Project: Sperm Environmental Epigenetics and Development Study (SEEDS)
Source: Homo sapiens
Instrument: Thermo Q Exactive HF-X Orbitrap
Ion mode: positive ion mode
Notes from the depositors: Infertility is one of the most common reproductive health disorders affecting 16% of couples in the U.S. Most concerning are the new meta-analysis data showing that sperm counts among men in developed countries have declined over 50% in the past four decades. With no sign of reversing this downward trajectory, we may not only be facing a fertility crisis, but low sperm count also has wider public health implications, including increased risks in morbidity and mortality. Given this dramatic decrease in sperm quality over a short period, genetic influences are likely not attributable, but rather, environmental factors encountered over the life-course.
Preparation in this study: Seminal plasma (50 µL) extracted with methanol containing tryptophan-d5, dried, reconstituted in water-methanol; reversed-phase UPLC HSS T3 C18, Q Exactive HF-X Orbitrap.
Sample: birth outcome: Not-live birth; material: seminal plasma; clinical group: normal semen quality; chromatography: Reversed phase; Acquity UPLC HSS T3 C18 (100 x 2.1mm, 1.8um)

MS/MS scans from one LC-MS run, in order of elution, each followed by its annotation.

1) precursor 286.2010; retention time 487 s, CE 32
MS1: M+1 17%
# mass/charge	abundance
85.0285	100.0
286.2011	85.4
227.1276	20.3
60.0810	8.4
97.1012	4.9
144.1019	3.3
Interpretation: The ion is C15H28NO4+.

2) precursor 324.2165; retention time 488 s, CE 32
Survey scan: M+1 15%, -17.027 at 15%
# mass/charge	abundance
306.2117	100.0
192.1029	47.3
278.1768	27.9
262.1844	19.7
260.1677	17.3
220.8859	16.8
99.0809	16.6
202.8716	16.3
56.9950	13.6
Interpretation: No annotation.

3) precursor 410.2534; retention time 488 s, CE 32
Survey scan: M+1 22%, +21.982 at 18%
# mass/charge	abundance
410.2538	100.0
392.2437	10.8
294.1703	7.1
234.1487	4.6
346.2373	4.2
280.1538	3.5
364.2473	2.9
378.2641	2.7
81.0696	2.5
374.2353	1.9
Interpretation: The ion is C22H36NO6+.

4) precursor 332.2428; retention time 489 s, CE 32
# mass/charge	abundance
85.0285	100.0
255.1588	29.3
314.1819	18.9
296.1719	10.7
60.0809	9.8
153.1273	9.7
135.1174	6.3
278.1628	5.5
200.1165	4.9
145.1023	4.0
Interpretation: The ion is C17H34NO5+.

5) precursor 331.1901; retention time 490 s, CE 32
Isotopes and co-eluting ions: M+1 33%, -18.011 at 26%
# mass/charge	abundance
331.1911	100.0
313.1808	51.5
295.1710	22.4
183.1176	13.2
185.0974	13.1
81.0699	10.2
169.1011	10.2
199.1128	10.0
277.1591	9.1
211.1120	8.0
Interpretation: The ion is C20H27O4+.

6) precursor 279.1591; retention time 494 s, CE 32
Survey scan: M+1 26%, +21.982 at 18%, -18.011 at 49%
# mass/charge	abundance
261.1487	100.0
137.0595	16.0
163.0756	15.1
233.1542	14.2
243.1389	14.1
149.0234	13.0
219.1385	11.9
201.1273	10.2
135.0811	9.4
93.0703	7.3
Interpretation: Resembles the [M+H]+ spectrum of 9a-hydroxy-3,4a,5-trimethyl-5,6,7,8,8a,9-hexahydro-4H-benzo[f][1]benzofuran-2-one (CC1=C2CC3(C)C(C)CCCC3CC2(O)OC1=O, m/z 251.1642); the precursor differs by +CO. That gives C16H22O4 ([M+H]+). Treat the relationship as a lead only.

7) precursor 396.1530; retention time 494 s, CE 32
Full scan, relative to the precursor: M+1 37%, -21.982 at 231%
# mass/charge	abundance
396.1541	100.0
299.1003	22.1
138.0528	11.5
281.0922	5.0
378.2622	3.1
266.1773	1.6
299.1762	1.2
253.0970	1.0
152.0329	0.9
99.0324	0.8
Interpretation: C19H23N3NaO5+; most likely C19H23N3O5 as [M+Na]+. No structure assigned.
Ranked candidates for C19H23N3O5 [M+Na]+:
- O=C1CCC(C(=O)NC(Cc2ccccc2)C(=O)N2CCCC2C(=O)O)N1 (48%)
- CC(C)CC(C(=O)N1CCCC1C(=O)O)n1c(O)nc2ccccc2c1=O (5%)
- something else (47%)

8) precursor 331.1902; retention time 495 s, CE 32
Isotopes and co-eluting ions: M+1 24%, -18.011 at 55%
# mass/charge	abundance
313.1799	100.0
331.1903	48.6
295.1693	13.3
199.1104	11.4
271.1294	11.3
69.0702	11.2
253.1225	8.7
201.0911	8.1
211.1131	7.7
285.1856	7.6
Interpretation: The ion is C20H27O4+.

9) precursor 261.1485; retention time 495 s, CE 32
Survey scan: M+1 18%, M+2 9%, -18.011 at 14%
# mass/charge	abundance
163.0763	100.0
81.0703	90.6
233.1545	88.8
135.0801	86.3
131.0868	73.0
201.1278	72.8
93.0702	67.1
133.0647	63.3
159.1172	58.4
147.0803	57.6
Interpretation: The ion is C16H21O3+.

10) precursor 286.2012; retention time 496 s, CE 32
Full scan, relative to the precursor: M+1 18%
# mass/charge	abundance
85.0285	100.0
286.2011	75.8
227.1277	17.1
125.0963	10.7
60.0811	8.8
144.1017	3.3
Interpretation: The ion is C15H28NO4+. Class: Fatty Acyls.

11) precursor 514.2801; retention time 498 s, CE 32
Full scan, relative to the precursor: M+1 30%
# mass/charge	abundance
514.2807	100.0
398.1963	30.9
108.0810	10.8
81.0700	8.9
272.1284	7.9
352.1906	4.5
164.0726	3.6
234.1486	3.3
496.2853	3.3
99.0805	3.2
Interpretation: Ion formula probably C29H40NO7+.

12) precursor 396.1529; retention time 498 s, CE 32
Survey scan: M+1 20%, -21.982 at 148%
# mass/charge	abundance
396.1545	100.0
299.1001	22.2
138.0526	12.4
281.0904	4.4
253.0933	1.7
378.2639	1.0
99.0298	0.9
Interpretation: C19H23N3NaO5+; most likely C19H23N3O5 as [M+Na]+. No structure assigned.
Ranked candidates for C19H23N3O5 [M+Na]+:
- O=C1CCC(C(=O)NC(Cc2ccccc2)C(=O)N2CCCC2C(=O)O)N1 (48%)
- CC(C)CC(C(=O)N1CCCC1C(=O)O)n1c(O)nc2ccccc2c1=O (5%)
- something else (47%)

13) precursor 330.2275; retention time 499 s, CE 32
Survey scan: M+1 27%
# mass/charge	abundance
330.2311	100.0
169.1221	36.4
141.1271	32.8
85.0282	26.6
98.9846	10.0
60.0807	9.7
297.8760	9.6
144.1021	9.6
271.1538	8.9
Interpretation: Fragments are those of a acylcarnitine. Mass fits CAR 10:1;O, C17H31NO5, as [M+H]+.

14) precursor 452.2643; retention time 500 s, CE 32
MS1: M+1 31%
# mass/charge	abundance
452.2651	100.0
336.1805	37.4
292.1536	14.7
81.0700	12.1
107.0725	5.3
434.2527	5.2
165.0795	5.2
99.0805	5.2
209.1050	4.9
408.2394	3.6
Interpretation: Ion formula probably C24H38NO7+.

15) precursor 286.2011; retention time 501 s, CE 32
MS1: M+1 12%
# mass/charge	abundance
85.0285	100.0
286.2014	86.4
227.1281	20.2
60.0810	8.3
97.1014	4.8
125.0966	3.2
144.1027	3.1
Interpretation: The ion is C15H28NO4+.

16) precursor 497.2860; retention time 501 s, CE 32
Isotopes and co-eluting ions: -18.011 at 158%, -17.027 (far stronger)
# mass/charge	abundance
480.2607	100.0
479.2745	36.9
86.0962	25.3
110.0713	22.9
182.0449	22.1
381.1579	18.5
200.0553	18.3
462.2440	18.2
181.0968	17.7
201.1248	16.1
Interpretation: The ion is C25H41N2O8+.

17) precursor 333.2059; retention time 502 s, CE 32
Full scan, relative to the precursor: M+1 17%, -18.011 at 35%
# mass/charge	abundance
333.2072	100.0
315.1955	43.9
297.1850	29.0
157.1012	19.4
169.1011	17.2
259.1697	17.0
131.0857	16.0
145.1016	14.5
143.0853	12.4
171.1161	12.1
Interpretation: The ion is C20H29O4+.

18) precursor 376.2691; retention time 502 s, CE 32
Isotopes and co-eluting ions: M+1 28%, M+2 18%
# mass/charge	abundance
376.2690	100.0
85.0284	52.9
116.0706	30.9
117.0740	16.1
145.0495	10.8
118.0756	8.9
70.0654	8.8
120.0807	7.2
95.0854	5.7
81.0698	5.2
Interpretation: [M+H]+ of CAR 12:0;O2, C19H37NO6 (rule-based lipid annotation).

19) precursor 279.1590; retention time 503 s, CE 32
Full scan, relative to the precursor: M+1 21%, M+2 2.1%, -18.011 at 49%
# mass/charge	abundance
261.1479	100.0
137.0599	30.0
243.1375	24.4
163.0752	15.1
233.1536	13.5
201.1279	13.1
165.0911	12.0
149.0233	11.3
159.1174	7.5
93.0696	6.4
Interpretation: C16H23O4+; most likely C16H22O4 as [M+H]+. No structure assigned.

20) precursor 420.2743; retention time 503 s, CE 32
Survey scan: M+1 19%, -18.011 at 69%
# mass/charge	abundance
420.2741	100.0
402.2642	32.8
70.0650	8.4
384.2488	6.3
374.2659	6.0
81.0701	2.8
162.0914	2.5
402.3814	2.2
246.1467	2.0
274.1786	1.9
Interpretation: C24H38NO5+; most likely C24H37NO5 as [M+H]+. No structure assigned.
